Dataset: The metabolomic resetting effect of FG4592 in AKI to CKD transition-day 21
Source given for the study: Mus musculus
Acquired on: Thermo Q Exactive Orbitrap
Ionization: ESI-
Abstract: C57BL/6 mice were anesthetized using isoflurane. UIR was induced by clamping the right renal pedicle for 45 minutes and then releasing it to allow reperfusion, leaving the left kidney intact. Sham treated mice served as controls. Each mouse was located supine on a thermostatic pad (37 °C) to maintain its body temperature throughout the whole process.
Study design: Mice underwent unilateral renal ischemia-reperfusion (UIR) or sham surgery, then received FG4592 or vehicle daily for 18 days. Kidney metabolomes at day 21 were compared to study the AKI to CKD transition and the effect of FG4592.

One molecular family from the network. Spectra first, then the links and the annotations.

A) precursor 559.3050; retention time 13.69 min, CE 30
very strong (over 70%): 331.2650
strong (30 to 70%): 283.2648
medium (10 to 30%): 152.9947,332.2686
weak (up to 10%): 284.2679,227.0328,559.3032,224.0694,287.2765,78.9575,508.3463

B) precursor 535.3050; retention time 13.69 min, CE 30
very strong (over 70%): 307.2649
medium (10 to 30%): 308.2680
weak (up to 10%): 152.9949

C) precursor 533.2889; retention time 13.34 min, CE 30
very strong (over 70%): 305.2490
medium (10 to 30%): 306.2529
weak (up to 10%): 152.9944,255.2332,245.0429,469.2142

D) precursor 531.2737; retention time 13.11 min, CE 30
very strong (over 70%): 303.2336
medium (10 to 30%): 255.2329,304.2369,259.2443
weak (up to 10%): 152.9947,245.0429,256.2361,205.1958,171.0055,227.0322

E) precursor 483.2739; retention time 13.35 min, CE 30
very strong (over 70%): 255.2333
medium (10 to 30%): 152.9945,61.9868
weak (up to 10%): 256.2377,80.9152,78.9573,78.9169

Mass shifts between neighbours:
B vs C: delta m/z 2.0161, +H2
B vs E: delta m/z 52.0311, +C4H4
C vs D: delta m/z 2.0152, +H2
A vs C: delta m/z 26.0162, +C2H2

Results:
B: Level 3: LPG 20:2 | C26H49O9P | [M-H]-.
C: LPG 20:3, C26H47O9P, [M-H]-; lysophosphatidylglycerol by its class-specific fragments.
E: Level 3: LPG 16:0 | C22H45O9P | [M-H]-.
D: LPG 20:4, C26H45O9P, [M-H]-; lysophosphatidylglycerol by its class-specific fragments.
A: LPG 22:4, C28H49O9P, [M-H]-; lysophosphatidylglycerol by its class-specific fragments.
